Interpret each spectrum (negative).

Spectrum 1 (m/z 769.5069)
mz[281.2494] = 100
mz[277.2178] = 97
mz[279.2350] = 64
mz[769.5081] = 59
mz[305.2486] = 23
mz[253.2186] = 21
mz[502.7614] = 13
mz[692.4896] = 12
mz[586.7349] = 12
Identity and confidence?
Fragments: 305.2486 C20H33O2-, 281.2494 C18H33O2-, 277.2178 C18H29O2-. Likely formula C42H75O10P ([M-H]-, ion C42H74O10P-). tR 7.4 min. CE 25.

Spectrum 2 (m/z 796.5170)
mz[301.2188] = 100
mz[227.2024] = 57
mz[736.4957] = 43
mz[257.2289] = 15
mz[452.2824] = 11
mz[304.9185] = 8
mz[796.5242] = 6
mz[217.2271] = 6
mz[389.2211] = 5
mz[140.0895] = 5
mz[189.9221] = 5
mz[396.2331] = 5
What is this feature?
Peaks explained: 736.4957 C41H71NO8P-, 396.2331 C21H35NO4P-, 301.2188 C20H29O2-, 257.2289 C19H29-, 227.2024 C14H27O2-. Fragments are those of a phosphatidylcholine. Mass fits PC 14:0_20:5, C42H74NO8P, as [M+HCOO]-. Chain lengths come from the fragments; sn-positions and double-bond positions are open. tR 7.4 min. CE 25.

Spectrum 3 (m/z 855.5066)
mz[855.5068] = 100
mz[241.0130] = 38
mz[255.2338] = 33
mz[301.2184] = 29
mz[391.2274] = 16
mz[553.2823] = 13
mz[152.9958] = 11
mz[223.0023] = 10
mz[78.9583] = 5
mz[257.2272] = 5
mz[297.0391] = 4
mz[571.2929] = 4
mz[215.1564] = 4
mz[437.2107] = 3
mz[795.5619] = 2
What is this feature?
[M-H]- of PI 16:0_20:5, C45H77O13P (rule-based lipid annotation). tR 7.4 min. CE 25.

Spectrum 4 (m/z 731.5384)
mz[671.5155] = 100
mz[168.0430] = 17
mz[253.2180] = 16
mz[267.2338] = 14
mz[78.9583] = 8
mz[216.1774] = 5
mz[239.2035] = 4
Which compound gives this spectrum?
[M+HCOO]- of SM 33:2;O2, C38H75N2O6P (rule-based lipid annotation). Only the total of carbons and double bonds is known. tR 7.4 min. CE 25.

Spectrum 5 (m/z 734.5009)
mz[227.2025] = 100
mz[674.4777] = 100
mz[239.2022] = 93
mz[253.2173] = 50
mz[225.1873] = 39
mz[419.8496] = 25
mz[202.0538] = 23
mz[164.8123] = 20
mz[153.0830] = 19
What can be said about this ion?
phosphatidylcholine; PC 14:0_15:1; C37H72NO8P; [M+HCOO]-. tR 7.5 min. CE 25.

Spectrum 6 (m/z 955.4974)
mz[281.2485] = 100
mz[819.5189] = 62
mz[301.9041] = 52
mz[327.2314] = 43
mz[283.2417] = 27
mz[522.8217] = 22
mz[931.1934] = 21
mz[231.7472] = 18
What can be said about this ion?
Unassigned. tR 7.5 min. CE 25.

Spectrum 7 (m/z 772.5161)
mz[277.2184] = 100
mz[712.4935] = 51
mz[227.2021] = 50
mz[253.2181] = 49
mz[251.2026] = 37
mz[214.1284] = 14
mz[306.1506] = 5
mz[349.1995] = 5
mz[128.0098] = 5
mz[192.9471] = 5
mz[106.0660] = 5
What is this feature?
phosphatidylcholine; PC 32:3; C40H74NO8P; [M+HCOO]-. tR 7.5 min. CE 25.

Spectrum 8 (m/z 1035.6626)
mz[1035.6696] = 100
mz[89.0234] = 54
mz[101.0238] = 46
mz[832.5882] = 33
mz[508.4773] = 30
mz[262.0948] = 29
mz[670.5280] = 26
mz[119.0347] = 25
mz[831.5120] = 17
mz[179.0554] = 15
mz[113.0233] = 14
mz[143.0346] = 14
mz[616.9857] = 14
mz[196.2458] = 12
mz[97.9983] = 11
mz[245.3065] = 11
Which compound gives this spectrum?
Unassigned. tR 7.5 min. CE 25.

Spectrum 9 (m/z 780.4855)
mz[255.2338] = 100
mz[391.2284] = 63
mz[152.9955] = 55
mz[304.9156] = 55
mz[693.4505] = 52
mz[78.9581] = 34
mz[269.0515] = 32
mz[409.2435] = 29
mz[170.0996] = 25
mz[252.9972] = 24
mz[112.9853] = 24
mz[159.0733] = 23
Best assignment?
Likely formula C42H72NO10P ([M-H]-, ion C42H71NO10P-). Class: Glycerophospholipids. tR 7.5 min. CE 25.

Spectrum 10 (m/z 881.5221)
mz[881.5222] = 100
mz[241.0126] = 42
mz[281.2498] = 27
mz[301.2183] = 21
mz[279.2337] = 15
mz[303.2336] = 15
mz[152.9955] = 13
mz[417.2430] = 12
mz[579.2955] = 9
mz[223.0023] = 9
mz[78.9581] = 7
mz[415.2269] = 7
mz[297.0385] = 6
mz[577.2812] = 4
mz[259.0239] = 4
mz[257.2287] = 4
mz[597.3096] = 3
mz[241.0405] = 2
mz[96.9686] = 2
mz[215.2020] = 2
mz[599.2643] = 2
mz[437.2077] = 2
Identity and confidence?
phosphatidylinositol; PI 38:6; C47H79O13P; [M-H]-. tR 7.5 min. CE 25.

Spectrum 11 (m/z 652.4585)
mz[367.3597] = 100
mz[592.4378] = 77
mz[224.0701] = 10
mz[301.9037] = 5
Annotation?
Assigned ions: 592.4378 C31H63NO7P-, 367.3597 C24H47O2-, 224.0701 C7H15NO5P-. Level 3: LPC 24:0 | C32H66NO7P | [M+HCOO]-. Branching and the place of the chain on the backbone are not determined. tR 7.6 min. CE 25.

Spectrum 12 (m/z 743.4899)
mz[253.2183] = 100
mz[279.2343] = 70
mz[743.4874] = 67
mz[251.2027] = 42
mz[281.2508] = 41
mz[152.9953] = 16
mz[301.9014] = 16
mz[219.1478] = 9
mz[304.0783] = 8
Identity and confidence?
PG 34:3, C40H73O10P, [M-H]-; phosphatidylglycerol (or its isomer BMP) by its class-specific fragments. tR 7.6 min. CE 25.

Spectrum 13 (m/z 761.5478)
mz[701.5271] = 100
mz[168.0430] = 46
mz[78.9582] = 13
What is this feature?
Peaks explained: 701.5271 C38H74N2O7P-, 168.0430 C4H11NO4P-. Likely formula C39H77N2O7P ([M+HCOO]-, ion C40H78N2O9P-). tR 7.6 min. CE 25.

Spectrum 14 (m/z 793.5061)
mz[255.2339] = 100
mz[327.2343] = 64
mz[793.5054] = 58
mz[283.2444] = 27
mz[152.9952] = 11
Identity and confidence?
Fragments: 327.2343 C22H31O2-, 283.2444 C21H31-, 255.2339 C16H31O2-. Fragments are those of a phosphatidylglycerol (or its isomer BMP). Mass fits PG 16:0_22:6, C44H75O10P, as [M-H]-. tR 7.6 min. CE 25.

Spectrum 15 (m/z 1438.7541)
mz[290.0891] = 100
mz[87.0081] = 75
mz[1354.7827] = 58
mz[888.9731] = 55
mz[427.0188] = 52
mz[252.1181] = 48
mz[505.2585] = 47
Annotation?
Not annotated. tR 7.6 min. CE 25.

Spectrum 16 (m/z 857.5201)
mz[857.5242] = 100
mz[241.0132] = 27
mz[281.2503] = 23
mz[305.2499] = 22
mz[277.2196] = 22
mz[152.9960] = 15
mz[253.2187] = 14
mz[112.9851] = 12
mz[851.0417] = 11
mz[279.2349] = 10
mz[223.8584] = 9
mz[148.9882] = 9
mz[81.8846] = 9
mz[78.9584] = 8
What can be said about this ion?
Fragment formulas: 281.2503 C18H33O2-, 241.0132 C6H10O8P-. Lipid: PI 36:4 (C45H79O13P, [M-H]-). Only the total of carbons and double bonds is known. tR 7.6 min. CE 25.

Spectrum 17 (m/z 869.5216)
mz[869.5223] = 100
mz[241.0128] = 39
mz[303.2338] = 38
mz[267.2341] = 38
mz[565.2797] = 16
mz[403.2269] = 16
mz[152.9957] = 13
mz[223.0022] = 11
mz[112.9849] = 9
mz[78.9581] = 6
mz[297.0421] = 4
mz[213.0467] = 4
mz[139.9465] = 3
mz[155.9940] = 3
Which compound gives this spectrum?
Peaks explained: 303.2338 C20H31O2-, 267.2341 C17H31O2-, 241.0128 C6H10O8P-. Level 3: PI 17:1_20:4 | C46H79O13P | [M-H]-. tR 7.7 min. CE 25.

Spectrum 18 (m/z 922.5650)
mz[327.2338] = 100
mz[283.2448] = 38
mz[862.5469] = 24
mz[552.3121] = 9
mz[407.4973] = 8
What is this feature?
[M+HCOO]- of PC 22:6_22:6, C52H80NO8P (rule-based lipid annotation). Chain lengths come from the fragments; sn-positions and double-bond positions are open. tR 7.7 min. CE 25.

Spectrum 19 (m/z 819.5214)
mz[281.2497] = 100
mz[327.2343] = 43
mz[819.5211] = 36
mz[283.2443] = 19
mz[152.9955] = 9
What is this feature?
Peaks explained: 327.2343 C22H31O2-, 281.2497 C18H33O2-. Lipid: PG 18:1_22:6 (C46H77O10P, [M-H]-). tR 7.7 min. CE 25.

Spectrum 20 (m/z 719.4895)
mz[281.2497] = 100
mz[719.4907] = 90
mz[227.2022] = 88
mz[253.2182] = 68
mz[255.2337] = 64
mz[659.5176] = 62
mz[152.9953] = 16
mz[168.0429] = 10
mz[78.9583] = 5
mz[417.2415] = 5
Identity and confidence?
Lipid: PG 32:1 (C38H73O10P, [M-H]-). tR 7.7 min. CE 25.

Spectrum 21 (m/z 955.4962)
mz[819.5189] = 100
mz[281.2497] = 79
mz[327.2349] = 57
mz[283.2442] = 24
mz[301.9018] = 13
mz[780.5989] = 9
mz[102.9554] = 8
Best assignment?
Unknown. tR 7.7 min. CE 25.

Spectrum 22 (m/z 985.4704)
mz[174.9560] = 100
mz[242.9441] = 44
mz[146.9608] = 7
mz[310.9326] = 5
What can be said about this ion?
Not annotated. tR 7.8 min. CE 25.

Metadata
Organism or sample type: Homo sapiens
MS platform: ABI Sciex 6600 TripleTOF
Preparation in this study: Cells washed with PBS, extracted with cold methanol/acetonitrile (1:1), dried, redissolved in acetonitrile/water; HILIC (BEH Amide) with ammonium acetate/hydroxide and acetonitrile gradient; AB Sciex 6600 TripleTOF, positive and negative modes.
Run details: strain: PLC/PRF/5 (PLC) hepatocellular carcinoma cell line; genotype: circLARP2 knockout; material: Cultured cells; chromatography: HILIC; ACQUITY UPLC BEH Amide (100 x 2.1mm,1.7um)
Study: A Mammalian Conserved Circular RNA CircLARP2 Regulates Hepatocellular Carcinoma Metastasis and Lipid Metabolism (Part 1)
